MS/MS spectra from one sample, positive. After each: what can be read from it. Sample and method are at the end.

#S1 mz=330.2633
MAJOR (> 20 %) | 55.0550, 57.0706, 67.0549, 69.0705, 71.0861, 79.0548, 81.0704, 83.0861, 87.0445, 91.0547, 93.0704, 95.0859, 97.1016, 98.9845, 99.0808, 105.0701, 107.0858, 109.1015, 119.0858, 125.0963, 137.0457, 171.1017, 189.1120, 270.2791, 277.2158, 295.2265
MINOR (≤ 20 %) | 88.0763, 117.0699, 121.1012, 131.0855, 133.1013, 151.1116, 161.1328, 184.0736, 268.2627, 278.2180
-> Composition C18H36NO4+; not identified further. Retention 2.7 min.
Fragment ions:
  55.0550 = C4H7+
  57.0706 = C4H9+
  67.0549 = C5H7+
  69.0705 = C5H9+
  71.0861 = C5H11+
  79.0548 = C6H7+
  81.0704 = C6H9+
  83.0861 = C6H11+
  87.0445 = C4H7O2+
  91.0547 = C7H7+
  93.0704 = C7H9+
  95.0859 = C7H11+
  97.1016 = C7H13+
  99.0808 = C6H11O+
  105.0701 = C8H9+
  107.0858 = C8H11+
  109.1015 = C8H13+
  117.0699 = C9H9+
  119.0858 = C9H11+
  121.1012 = C9H13+
  125.0963 = C8H13O+
  131.0855 = C10H11+
  133.1013 = C10H13+
  151.1116 = C10H15O+
  161.1328 = C12H17+
  171.1017 = C9H15O3+
  189.1120 = C9H17O4+
  277.2158 = C18H29O2+ (2 H2O + NH3 lost)
  295.2265 = C18H31O3+ (H2O + NH3 lost)

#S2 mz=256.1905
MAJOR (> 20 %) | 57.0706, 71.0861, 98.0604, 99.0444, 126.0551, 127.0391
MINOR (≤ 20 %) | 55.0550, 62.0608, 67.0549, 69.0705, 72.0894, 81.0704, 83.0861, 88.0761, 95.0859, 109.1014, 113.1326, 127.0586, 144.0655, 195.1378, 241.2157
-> Composition C14H26NO3+; not identified further. Retention 2.7 min.
Fragment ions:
  55.0550 = C4H7+
  57.0706 = C4H9+
  62.0608 = C2H8NO+
  67.0549 = C5H7+
  69.0705 = C5H9+
  71.0861 = C5H11+
  81.0704 = C6H9+
  83.0861 = C6H11+
  88.0761 = C4H10NO+
  95.0859 = C7H11+
  98.0604 = C5H8NO+
  99.0444 = C5H7O2+
  109.1014 = C8H13+
  113.1326 = C8H17+
  126.0551 = C6H8NO2+
  127.0391 = C6H7O3+
  144.0655 = C6H10NO3+
  195.1378 = C12H19O2+ (C2H7NO lost)

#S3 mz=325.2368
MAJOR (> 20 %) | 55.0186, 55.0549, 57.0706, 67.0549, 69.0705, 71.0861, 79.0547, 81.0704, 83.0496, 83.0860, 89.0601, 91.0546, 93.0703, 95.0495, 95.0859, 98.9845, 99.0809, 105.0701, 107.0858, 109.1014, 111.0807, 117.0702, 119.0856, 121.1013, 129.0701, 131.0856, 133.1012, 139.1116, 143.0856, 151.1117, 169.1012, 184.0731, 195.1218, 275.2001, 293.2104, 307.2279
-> Level 4: C19H32O4 | [M+H]+. Retention 2.8 min.
Fragment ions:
  55.0186 = C3H3O+
  55.0549 = C4H7+
  57.0706 = C4H9+
  67.0549 = C5H7+
  69.0705 = C5H9+
  71.0861 = C5H11+
  79.0547 = C6H7+
  81.0704 = C6H9+
  83.0496 = C5H7O+
  83.0860 = C6H11+
  91.0546 = C7H7+
  93.0703 = C7H9+
  95.0495 = C6H7O+
  95.0859 = C7H11+
  99.0809 = C6H11O+
  105.0701 = C8H9+
  107.0858 = C8H11+
  109.1014 = C8H13+
  111.0807 = C7H11O+
  117.0702 = C9H9+
  119.0856 = C9H11+
  121.1013 = C9H13+
  129.0701 = C10H9+
  131.0856 = C10H11+
  133.1012 = C10H13+
  139.1116 = C9H15O+
  143.0856 = C11H11+
  151.1117 = C10H15O+
  169.1012 = C13H13+
  184.0731 = C9H12O4+•
  275.2001 = C18H27O2+ (CH6O2 lost)
  293.2104 = C18H29O3+ (CH4O lost)
  307.2279 = C19H31O3+ (H2O lost)

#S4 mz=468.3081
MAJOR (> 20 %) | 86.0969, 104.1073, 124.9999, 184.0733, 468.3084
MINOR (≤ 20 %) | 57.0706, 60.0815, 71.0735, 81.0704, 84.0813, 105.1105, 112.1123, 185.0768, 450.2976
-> Fragments are those of a lysophosphatidylcholine. Mass fits LPC 14:0, C22H46NO7P, as [M+H]+. Branching and the place of the chain on the backbone are not determined. Retention 2.8 min.
Fragment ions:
  57.0706 = C4H9+
  60.0815 = C3H10N+
  81.0704 = C6H9+
  84.0813 = C5H10N+
  86.0969 = C5H12N+
  104.1073 = C5H14NO+
  112.1123 = C7H14N+
  124.9999 = C2H6O4P+
  184.0733 = C5H15NO4P+
  450.2976 = C22H45NO6P+ (H2O lost)
  468.3084 = C22H47NO7P+ precursor

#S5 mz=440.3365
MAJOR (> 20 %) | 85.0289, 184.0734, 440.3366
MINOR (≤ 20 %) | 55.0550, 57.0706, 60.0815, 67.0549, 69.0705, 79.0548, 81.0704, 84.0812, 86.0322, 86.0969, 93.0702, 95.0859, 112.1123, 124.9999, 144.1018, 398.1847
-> acylcarnitine; CAR 18:2;O; C25H45NO5; [M+H]+. Retention 2.8 min.
Fragment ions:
  55.0550 = C4H7+
  57.0706 = C4H9+
  60.0815 = C3H10N+
  67.0549 = C5H7+
  69.0705 = C5H9+
  79.0548 = C6H7+
  81.0704 = C6H9+
  84.0812 = C5H10N+
  85.0289 = C4H5O2+
  86.0969 = C5H12N+
  93.0702 = C7H9+
  95.0859 = C7H11+
  112.1123 = C7H14N+
  144.1018 = C7H14NO2+
  184.0734 = C9H12O4+•
  440.3366 = C25H46NO5+ precursor

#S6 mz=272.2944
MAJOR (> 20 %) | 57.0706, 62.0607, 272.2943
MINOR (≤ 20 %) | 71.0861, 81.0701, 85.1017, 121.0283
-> Composition C17H38NO+; not identified further. Retention 2.8 min.
Fragment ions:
  57.0706 = C4H9+
  62.0607 = C2H8NO+
  71.0861 = C5H11+
  81.0701 = C6H9+
  85.1017 = C6H13+
  272.2943 = C17H38NO+ precursor

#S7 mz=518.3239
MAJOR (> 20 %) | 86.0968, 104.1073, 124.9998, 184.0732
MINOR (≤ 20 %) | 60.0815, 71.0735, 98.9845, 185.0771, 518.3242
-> LPC 18:3, C26H48NO7P, [M+H]+; lysophosphatidylcholine by its class-specific fragments. Retention 2.8 min.
Fragment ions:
  60.0815 = C3H10N+
  86.0968 = C5H12N+
  98.9845 = H4O4P+
  104.1073 = C5H14NO+
  124.9998 = C2H6O4P+
  184.0732 = C5H15NO4P+
  518.3242 = C26H49NO7P+ precursor

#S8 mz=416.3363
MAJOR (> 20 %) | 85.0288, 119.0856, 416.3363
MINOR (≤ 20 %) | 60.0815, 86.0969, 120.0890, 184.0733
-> CAR 16:0;O, C23H45NO5, [M+H]+; acylcarnitine by its class-specific fragments. Retention 2.8 min.
Fragment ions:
  60.0815 = C3H10N+
  85.0288 = C4H5O2+
  86.0969 = C5H12N+
  119.0856 = C9H11+
  184.0733 = C9H12O4+•
  416.3363 = C23H46NO5+ precursor

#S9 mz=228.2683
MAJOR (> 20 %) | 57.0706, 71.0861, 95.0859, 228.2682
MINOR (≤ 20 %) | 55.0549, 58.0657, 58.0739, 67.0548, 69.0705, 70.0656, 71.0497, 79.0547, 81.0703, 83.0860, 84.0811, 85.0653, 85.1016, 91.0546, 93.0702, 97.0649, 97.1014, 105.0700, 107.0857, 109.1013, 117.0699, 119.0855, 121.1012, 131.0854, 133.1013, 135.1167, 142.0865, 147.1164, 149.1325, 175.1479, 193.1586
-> Ion C15H34N+, likely [M+NH4]+ of C15H30; structure open. Likely class: Saturated hydrocarbons. Retention 2.8 min.
Fragment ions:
  55.0549 = C4H7+
  57.0706 = C4H9+
  69.0705 = C5H9+
  71.0861 = C5H11+
  83.0860 = C6H11+
  85.1016 = C6H13+
  97.1014 = C7H13+
  228.2682 = C15H34N+ precursor

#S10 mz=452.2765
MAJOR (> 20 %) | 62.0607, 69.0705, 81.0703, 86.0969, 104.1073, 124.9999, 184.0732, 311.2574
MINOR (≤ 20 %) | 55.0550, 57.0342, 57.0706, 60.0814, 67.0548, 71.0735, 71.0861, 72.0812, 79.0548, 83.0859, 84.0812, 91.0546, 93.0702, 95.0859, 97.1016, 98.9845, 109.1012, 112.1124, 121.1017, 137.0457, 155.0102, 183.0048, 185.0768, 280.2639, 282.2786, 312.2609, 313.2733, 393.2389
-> Composition C21H43NO7P+; not identified further. Likely class: Glycerophospholipids. Retention 2.8 min.
Fragment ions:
  55.0550 = C4H7+
  57.0342 = C3H5O+
  57.0706 = C4H9+
  60.0814 = C3H10N+
  62.0607 = C2H8NO+
  67.0548 = C5H7+
  69.0705 = C5H9+
  71.0861 = C5H11+
  72.0812 = C4H10N+
  79.0548 = C6H7+
  81.0703 = C6H9+
  83.0859 = C6H11+
  84.0812 = C5H10N+
  86.0969 = C5H12N+
  91.0546 = C7H7+
  93.0702 = C7H9+
  95.0859 = C7H11+
  97.1016 = C7H13+
  98.9845 = H4O4P+
  104.1073 = C5H14NO+
  109.1012 = C8H13+
  112.1124 = C7H14N+
  121.1017 = C9H13+
  124.9999 = C2H6O4P+
  155.0102 = C3H8O5P+
  183.0048 = C4H8O6P+
  184.0732 = C5H15NO4P+
  280.2639 = C18H34NO+
  282.2786 = C18H36NO+
  311.2574 = C19H35O3+
  313.2733 = C19H37O3+

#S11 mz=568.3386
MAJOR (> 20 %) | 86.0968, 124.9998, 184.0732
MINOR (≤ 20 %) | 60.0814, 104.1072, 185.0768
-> LPC 22:6, C30H50NO7P, [M+H]+; lysophosphatidylcholine by its class-specific fragments. Retention 2.8 min.
Fragment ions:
  60.0814 = C3H10N+
  86.0968 = C5H12N+
  104.1072 = C5H14NO+
  124.9998 = C2H6O4P+
  184.0732 = C5H15NO4P+

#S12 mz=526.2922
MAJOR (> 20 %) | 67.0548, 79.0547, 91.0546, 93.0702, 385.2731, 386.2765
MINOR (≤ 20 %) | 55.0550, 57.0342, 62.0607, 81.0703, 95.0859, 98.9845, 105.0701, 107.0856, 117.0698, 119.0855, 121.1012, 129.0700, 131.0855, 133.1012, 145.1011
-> Level 3: LPE 22:6 | C27H44NO7P | [M+H]+. Retention 2.8 min.
Fragment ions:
  55.0550 = C4H7+
  57.0342 = C3H5O+
  62.0607 = C2H8NO+
  67.0548 = C5H7+
  79.0547 = C6H7+
  81.0703 = C6H9+
  91.0546 = C7H7+
  93.0702 = C7H9+
  95.0859 = C7H11+
  98.9845 = H4O4P+
  105.0701 = C8H9+
  107.0856 = C8H11+
  117.0698 = C9H9+
  119.0855 = C9H11+
  121.1012 = C9H13+
  129.0700 = C10H9+
  131.0855 = C10H11+
  133.1012 = C10H13+
  145.1011 = C11H13+

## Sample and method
Organism: Mus musculus
Instrument: Q Exactive
Preparation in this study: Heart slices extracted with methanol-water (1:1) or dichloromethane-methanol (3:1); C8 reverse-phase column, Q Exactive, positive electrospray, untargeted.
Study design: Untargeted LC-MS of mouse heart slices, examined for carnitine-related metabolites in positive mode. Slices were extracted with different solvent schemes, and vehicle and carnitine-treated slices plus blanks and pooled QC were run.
Extract: methanol-water (1:1)
Method: C8 column, positive mode, Q Exactive
Latitude and longitude as deposited: 35.19 N, 97.44 W
Material: heart slices
Project: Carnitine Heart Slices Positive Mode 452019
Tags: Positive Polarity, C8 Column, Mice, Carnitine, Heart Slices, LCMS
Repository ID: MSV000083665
